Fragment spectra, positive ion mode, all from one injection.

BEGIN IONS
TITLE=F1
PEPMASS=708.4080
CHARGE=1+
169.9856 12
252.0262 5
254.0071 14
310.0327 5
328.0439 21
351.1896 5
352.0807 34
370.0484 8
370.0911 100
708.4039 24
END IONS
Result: Not annotated. Observed at 8.2 min.

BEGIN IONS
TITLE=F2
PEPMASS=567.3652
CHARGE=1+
95.0855 19 C7H11+
109.1013 17 C8H13+
123.1167 12 C9H15+
147.0807 13 C10H11O+
177.1636 14 C13H21+
189.1270 13 C13H17O+
217.1588 13 C15H21O+
367.3000 23 C26H39O+
449.3023 99 C28H42NaO3+
567.3652 100 C33H52NaO6+ (precursor)
END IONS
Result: Ion C33H52NaO6+, likely [M+Na]+ of C33H52O6; structure open. Observed at 8.1 min.

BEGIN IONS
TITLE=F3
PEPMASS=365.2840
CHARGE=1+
81.0702 12 C6H9+
95.0856 24 C7H11+
109.1012 18 C8H13+
147.0806 16 C10H11O+
161.0960 14 C11H13O+
163.1478 12 C12H19+
173.0962 12 C12H13O+
177.1638 14 C13H21+
209.1322 13 C16H17+
365.2833 100 C26H37O+ (precursor)
END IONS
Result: Ion formula C26H37O+; adduct and structure open. Observed at 8.1 min.

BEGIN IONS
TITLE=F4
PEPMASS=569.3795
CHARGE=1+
95.0855 2
141.0520 30 C5H10NaO3+
391.2967 4 C26H40NaO+
492.3687 3
509.3596 68 C31H50NaO4+ (C2H4O2 lost)
569.3809 100 C33H54NaO6+ (precursor)
END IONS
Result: Ion C33H54NaO6+, likely [M+Na]+ of C33H54O6; structure open. Likely class: Prenol lipids. Observed at 8.1 min.

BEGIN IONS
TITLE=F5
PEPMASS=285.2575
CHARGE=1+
95.0855 18 C7H11+
109.1011 17 C8H13+
121.1011 13
135.1167 14 C10H15+
149.1325 13 C11H17+
161.1323 13 C12H17+
175.1479 13 C13H19+
215.1795 14 C16H23+ (C5H10 lost)
229.1950 16 C17H25+ (C4H8 lost)
285.2574 100 C21H33+ (precursor)
END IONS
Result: Ion formula C21H33+; adduct and structure open. Likely class: Steroids and steroid derivatives. Observed at 8.1 min.

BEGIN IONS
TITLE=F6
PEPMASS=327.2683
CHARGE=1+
81.0699 30 C6H9+
95.0857 39 C7H11+
107.0854 25 C8H11+
109.1012 33 C8H13+
121.1010 27
149.1322 28 C11H17+
163.1481 79 C12H19+
191.1801 23 C14H23+
309.2571 47 C23H33+ (H2O lost)
327.2680 100 C23H35O+ (precursor)
END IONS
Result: Ion formula C23H35O+; adduct and structure open. Observed at 8.4 min.

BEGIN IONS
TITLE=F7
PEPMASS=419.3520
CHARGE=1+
69.0702 12 C5H9+
71.0858 12 C5H11+
81.0701 15 C6H9+
95.0856 14 C7H11+
109.0648 22 C7H9O+
119.0853 10 C9H11+
165.1274 100 C11H17O+
373.3464 13 C26H45O+ (CH2O2 lost)
401.3414 61 C27H45O2+ (H2O lost)
419.3522 100 C27H47O3+ (precursor)
END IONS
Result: Ion formula C27H47O3+; adduct and structure open. Observed at 8.5 min.

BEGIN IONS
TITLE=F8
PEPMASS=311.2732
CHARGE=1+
95.0855 13 C7H11+
107.0855 13 C8H11+
109.1012 12 C8H13+
121.1011 20
133.1012 10
135.1167 22 C10H15+
173.1324 10 C13H17+
189.1636 17 C14H21+
203.1794 20 C15H23+
311.2731 100 C23H35+ (precursor)
END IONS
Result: Tentative composition C23H35+. Observed at 8.5 min.

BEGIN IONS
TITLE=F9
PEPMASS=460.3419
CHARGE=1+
95.0855 15 C7H11+
109.1012 16 C8H13+
177.0908 14 C11H13O2+
179.1064 15 C11H15O2+
191.1066 19 C12H15O2+
191.1793 23 C14H23+
205.1949 30 C15H25+
217.1220 13 C14H17O2+
219.1380 18 C14H19O2+
383.2942 100 C26H39O2+ (C2H7NO2 lost)
END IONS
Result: Ion formula C28H46NO4+; adduct and structure open. Observed at 8.3 min.

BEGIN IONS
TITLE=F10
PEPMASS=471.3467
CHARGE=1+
81.0700 9 C6H9+
95.0855 19 C7H11+
109.1011 16 C8H13+
123.1167 7 C9H15+
173.0959 9 C12H13O+
177.1637 7 C13H21+
191.1065 66 C12H15O2+
205.1949 37 C15H25+
379.2995 23 C27H39O+ (C3H8O3 lost)
411.3256 100 C28H43O2+ (C2H4O2 lost)
END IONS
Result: Ion formula C30H47O4+; adduct and structure open. Observed at 8.1 min.

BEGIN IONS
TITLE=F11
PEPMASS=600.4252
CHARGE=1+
86.0601 8 C4H8NO+
95.0854 9 C7H11+
109.1013 8 C8H13+
114.0550 33 C5H8NO2+
156.0655 13 C7H10NO3+
205.1948 11 C15H25+
210.1123 25 C11H16NO3+
351.3044 12 C26H39+
482.3628 100 C31H48NO3+
600.4275 27 C36H58NO6+ (precursor)
END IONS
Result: Ion formula C36H58NO6+; adduct and structure open. Observed at 8.1 min.

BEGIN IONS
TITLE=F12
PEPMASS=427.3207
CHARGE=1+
81.0700 48 C6H9+
95.0855 100 C7H11+
109.1011 75 C8H13+
123.1167 50 C9H15+
177.1636 62 C13H21+
189.1273 53 C13H17O+
189.1635 51 C14H21+
201.1271 57 C14H17O+
215.1430 48 C15H19O+
367.2993 100 C26H39O+ (C2H4O2 lost)
END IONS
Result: Ion formula C28H43O3+; adduct and structure open. Observed at 8.2 min.

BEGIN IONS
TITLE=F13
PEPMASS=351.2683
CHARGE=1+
95.0855 21 C7H11+
109.1011 17 C8H13+
155.0856 14 C12H11+
157.1010 13 C12H13+
159.1171 12 C12H15+
163.1479 15 C12H19+
171.1168 24 C13H15+
185.1323 20 C14H17+
199.1115 30 C14H15O+
351.2675 100 C25H35O+ (precursor)
END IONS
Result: Ion formula C25H35O+; adduct and structure open. Observed at 8.5 min.

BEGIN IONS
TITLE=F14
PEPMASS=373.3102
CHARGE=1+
81.0700 54 C6H9+
95.0855 99 C7H11+
109.1012 75 C8H13+
167.1067 59 C10H15O2+
177.1638 58 C13H21+
189.1637 94 C14H21+
273.2574 54 C20H33+
313.2888 56 C23H37+ (C2H4O2 lost)
315.2682 72 C22H35O+ (C3H6O lost)
373.3101 100 C25H41O2+ (precursor)
END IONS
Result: Ion formula C25H41O2+; adduct and structure open. Observed at 8.4 min.

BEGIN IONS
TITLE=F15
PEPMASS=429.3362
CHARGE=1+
81.0700 28 C6H9+
95.0855 44 C7H11+
107.0856 23 C8H11+
109.1012 33 C8H13+
121.1011 22
125.0960 22 C8H13O+
173.1325 39 C13H17+
177.1637 88 C13H21+
351.3045 28 C26H39+ (C2H6O3 lost)
369.3153 100 C26H41O+ (C2H4O2 lost)
END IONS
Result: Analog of 2a-Acetoxy-3,22-stictandione (CC(=O)OC1CC2(C)C(CCC3(C)C2CCC2C4(C)CCC(C)(C)C(=O)C4CCC23C)C(C)(C)C1=O); mass difference -70.0419, -C4H6O. 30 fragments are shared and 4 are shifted. Ion C28H45O3+, neutral C28H44O3. Treat the relationship as a lead only. Observed at 8.3 min.

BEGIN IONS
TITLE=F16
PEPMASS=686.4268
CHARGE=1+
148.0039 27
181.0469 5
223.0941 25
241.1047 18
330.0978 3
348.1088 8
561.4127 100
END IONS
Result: No annotation. Observed at 8.2 min.

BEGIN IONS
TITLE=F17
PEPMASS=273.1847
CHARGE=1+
95.0854 25 C7H11+
109.1013 26 C8H13+
121.1011 22
145.1012 28 C11H13+
159.1167 32 C12H15+
171.1169 20 C13H15+
203.1065 21 C13H15O2+ (C5H10 lost)
217.1222 51 C14H17O2+ (C4H8 lost)
227.1793 34 C17H23+ (CH2O2 lost)
273.1853 100 C18H25O2+ (precursor)
END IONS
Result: Ion formula C18H25O2+; adduct and structure open. Observed at 8.3 min.

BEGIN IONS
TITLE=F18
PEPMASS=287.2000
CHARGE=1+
95.0855 25 C7H11+
109.1011 24 C8H13+
121.1012 20
123.1169 20 C9H15+
161.1327 21 C12H17+
227.1787 18 C17H23+ (C2H4O2 lost)
241.1955 25 C18H25+ (CH2O2 lost)
259.2056 17 C18H27O+ (CO lost)
269.1902 49 C19H25O+ (H2O lost)
287.2008 100 C19H27O2+ (precursor)
END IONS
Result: Ion formula C19H27O2+; adduct and structure open. Observed at 8.4 min.
Ranked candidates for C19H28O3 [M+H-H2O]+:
CC1CCCC2(C)C1CCC1(C=O)C(O)CC(C=O)=CCC21: 5%
CC1(C)C(O)CCC2(C)C3CC=C(C=O)CC(=O)C3CCC12: 4%
CC1=C2CCC(C)C(C)(CCC3=CC(=O)OC3O)C2CCC1: 3%
something else: 88%

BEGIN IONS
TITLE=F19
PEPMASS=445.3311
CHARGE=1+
81.0700 22 C6H9+
95.0855 50 C7H11+
109.1012 39 C8H13+
123.1167 23 C9H15+
147.0803 53 C10H11O+
151.1480 25 C11H19+
161.0960 22 C11H13O+
163.0753 38 C10H11O2+
367.2995 36 C26H39O+ (C2H6O3 lost)
385.3099 100 C26H41O2+ (C2H4O2 lost)
END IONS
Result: Ion formula C28H45O4+; adduct and structure open. Observed at 8.5 min.

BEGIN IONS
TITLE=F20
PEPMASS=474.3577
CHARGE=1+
95.0856 18 C7H11+
109.1013 13 C8H13+
151.1479 11 C11H19+
161.0959 8 C11H13O+
171.1167 10 C13H15+
173.0961 12 C12H13O+
177.1639 11 C13H21+
205.1952 17 C15H25+
379.2996 52 C27H39O+ (C2H9NO3 lost)
397.3102 100 C27H41O2+ (C2H7NO2 lost)
END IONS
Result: Ion formula C29H48NO4+; adduct and structure open. Observed at 8.2 min.

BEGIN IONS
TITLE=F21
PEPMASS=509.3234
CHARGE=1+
95.0855 21 C7H11+
109.1012 17 C8H13+
123.1168 12 C9H15+
147.0804 13 C10H11O+
177.1637 12 C13H21+
189.1273 11 C13H17O+
215.1431 12 C15H19O+
367.2995 19 C26H39O+
449.3025 56 C28H42NaO3+ (C2H4O2 lost)
509.3235 100 C30H46NaO5+ (precursor)
END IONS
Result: Ion C30H46NaO5+, likely [M+Na]+ of C30H46O5; structure open. Observed at 8.2 min.

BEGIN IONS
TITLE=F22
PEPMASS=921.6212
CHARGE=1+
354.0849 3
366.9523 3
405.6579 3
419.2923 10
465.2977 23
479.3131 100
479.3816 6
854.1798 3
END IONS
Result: Unknown. Observed at 8.2 min.

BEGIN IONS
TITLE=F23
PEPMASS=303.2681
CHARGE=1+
69.0702 30 C5H9+
81.0700 34 C6H9+
95.0855 55 C7H11+
107.0854 37 C8H11+
109.1011 56 C8H13+
121.1011 34
123.1168 27 C9H15+
135.1167 28 C10H15+
149.1325 34 C11H17+
303.2681 100 C21H35O+ (precursor)
END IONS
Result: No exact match. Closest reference: FA 20:3 ([M+H-H2O]+ 289.2526), shifted by +14.0157 (+CH2). (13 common, 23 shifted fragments) That gives C21H35O+. Suggests one more CH2 (methylated form or homolog). The formula is firmer than the structure. Observed at 8.1 min.

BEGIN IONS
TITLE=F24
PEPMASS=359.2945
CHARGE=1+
81.0700 47 C6H9+
83.0856 41 C6H11+
95.0855 91 C7H11+
109.1012 72 C8H13+
121.1011 37
123.1167 39 C9H15+
147.1168 37 C11H15+
161.1325 52 C12H17+
163.1481 45 C12H19+
359.2943 100 C24H39O2+ (precursor)
END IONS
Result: Ion formula C24H39O2+; adduct and structure open. Observed at 8.4 min.

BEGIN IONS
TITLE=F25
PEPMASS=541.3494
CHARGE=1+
65.0819 1
68.9300 1
141.0521 14 C5H10NaO3+
407.2924 2 C26H40NaO2+
421.3072 2 C27H42NaO2+
423.2891 2 C28H39O3+
467.3145 2
481.3284 19 C29H46NaO4+ (C2H4O2 lost)
536.6452 2
541.3492 100 C31H50NaO6+ (precursor)
END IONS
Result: Ion C31H50NaO6+, likely [M+Na]+ of C31H50O6; structure open. Observed at 8.1 min.
Ranked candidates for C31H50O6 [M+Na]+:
CCC1C(OC(C)=O)C2C3CCC(C(C)C(=O)OC(=O)OCC(C)C)C3(C)CCC2C2(C)CCCCC12: 32%
CCC1C(OC(C)=O)C2C3CCC(C(C)CCC(=O)OC)C3(C)CCC2C2(C)CCC(OC(C)=O)CC12: 6%
something else: 62%

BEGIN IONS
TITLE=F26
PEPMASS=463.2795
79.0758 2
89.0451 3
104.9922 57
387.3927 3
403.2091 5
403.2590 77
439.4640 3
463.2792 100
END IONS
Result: Unknown. Observed at 8.4 min.

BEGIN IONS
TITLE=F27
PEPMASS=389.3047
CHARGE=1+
81.0700 44 C6H9+
95.0855 99 C7H11+
109.1012 72 C8H13+
121.1011 52
123.1167 52 C9H15+
135.1168 41 C10H15+
177.1636 38 C13H21+
205.1949 95 C15H25+
287.2369 44 C20H31O+
389.3049 100 C25H41O3+ (precursor)
END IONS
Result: Ion formula C25H41O3+; adduct and structure open. Observed at 8.1 min.

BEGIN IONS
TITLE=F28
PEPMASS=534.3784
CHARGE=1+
95.0855 36 C7H11+
109.1012 35 C8H13+
133.1011 44
151.1481 19 C11H19+
177.0910 20 C11H13O2+
177.1636 30 C13H21+
219.1379 26 C14H19O2+
233.1535 20 C15H21O2+
245.1536 28 C16H21O2+
397.3100 100 C27H41O2+
END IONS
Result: Ion C31H52NO6+, likely [M+NH4]+ of C31H48O6; structure open. Likely class: Prenol lipids. Observed at 8.3 min.

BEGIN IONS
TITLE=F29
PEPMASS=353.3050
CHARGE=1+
67.0545 47 C5H7+
69.0702 21 C5H9+
81.0700 80 C6H9+
83.0856 22 C6H11+
95.0855 100 C7H11+
97.1012 21 C7H13+
109.1011 76 C8H13+
123.1167 30 C9H15+
317.2828 19 C22H37O+ (2 H2O lost)
335.2960 48
END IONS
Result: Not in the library, but it fragments like FA 18:2;O offset by +56.0626 = +C4H8. (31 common, 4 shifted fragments) Ion C22H41O3+, neutral C22H40O3. Suggests C4H8 more (longer chain). The formula is firmer than the structure. Observed at 8.1 min.

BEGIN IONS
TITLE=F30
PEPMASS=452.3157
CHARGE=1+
81.0700 6 C6H9+
95.0855 14 C7H11+
109.1012 11 C8H13+
123.1167 6 C9H15+
186.0912 18 C12H12NO+
232.0969 20 C13H14NO3+
246.1124 13 C14H16NO3+
300.1592 7 C18H22NO3+
424.3204 9 C28H42NO2+ (CO lost)
452.3163 100 C29H42NO3+ (precursor)
END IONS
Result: Ion formula C29H42NO3+; adduct and structure open. Observed at 8.3 min.

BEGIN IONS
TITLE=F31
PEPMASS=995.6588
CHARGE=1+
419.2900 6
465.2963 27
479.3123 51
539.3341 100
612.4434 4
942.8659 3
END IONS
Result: Unassigned. Observed at 8.3 min.

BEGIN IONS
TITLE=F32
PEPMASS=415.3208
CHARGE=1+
81.0700 20 C6H9+
95.0855 39 C7H11+
109.1012 32 C8H13+
123.1167 23 C9H15+
137.1324 18 C10H17+
245.1535 32 C16H21O2+
247.1692 19 C16H23O2+
259.1689 31 C17H23O2+
397.3099 100 C27H41O2+ (H2O lost)
415.3200 18 C27H43O3+ (precursor)
END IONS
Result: Ion C27H43O3+, likely [M+H]+ of C27H42O3; structure open. Observed at 8.4 min.
Ranked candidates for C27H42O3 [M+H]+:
CCC1(C)CCCC2(C)C1CCC1(C)C2CC(O)C2(C)C3=C(CCC12)C(C)OC3=O: 21%
CCC12CCCC(C)(C)C1CCC1(C)C2CC(O)C2(C)C3=C(CCC12)C(C)OC3=O: 7%
something else: 72%

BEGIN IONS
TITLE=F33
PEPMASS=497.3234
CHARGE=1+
393.3127 29 C26H42NaO+
437.3023 75 C27H42NaO3+ (C2H4O2 lost)
497.3232 100 C29H46NaO5+ (precursor)
END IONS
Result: Ion C29H46NaO5+, likely [M+Na]+ of C29H46O5; structure open. Observed at 8.1 min.

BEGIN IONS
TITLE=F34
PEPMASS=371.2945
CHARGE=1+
81.0700 17 C6H9+
95.0855 28 C7H11+
99.0441 45 C5H7O2+
107.0491 37 C7H7O+
109.1011 23 C8H13+
137.1324 15 C10H17+
147.0806 15 C10H11O+
165.0910 36 C10H13O2+
313.2523 79 C22H33O+ (C3H6O lost)
371.2941 100 C25H39O2+ (precursor)
END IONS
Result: Ion formula C25H39O2+; adduct and structure open. Observed at 8.2 min.

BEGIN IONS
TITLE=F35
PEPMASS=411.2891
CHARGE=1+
69.0701 39 C5H9+
81.0700 43 C6H9+
95.0855 74 C7H11+
107.0854 40 C8H11+
109.1012 51 C8H13+
163.1481 37 C12H19+
177.1637 74
191.1793 41
393.2755 46
411.2877 100 C27H39O3+ (precursor)
END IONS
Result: Level 3: related to the [M+H-H2O]+ ion of enoxolone, CC1(C(=O)O)CCC2(C)CCC3(C)C(=CC(=O)C4C5(C)CCC(O)C(C)(C)C5CCC43C)C2C1, with -C3H6 (-42.0470 Da). 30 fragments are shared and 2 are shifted. That gives C27H39O3+. Treat the relationship as a lead only. Observed at 8.0 min.

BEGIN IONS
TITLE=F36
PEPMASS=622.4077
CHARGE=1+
109.1012 7 C8H13+
141.0518 10 C5H10NaO3+
166.7943 5
419.8864 6
429.8557 6
429.9128 7
444.7780 7
474.3366 13
592.3959 45 C35H55NNaO5+ (CH2O lost)
622.4091 100 C36H57NNaO6+ (precursor)
END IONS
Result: Ion formula C36H57NNaO6+; adduct and structure open. This ion alone may not settle the call. Observed at 8.1 min.

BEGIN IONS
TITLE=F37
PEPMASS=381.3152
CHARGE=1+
69.0701 14 C5H9+
81.0701 14 C6H9+
95.0855 28 C7H11+
109.1012 18 C8H13+
121.1010 13
123.1167 13 C9H15+
135.1167 13 C10H15+
205.1947 14 C15H25+
339.3042 15 C25H39+ (C2H2O lost)
381.3135 100 C27H41O+ (precursor)
END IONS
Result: Ion formula C27H41O+; adduct and structure open. Observed at 8.3 min.

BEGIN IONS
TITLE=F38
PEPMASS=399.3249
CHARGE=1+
81.0700 47 C6H9+
95.0855 76 C7H11+
107.0855 34 C8H11+
109.1012 48 C8H13+
133.1011 31
145.1012 38 C11H13+
147.1169 38 C11H15+
177.1638 31 C13H21+
381.3151 71 C27H41O+ (H2O lost)
399.3255 100 C27H43O2+ (precursor)
END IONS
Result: Ion formula C27H43O2+; adduct and structure open. Observed at 8.0 min.

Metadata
Source given for the study: environmental samples
Mass spectrometer: Q Exactive
Sample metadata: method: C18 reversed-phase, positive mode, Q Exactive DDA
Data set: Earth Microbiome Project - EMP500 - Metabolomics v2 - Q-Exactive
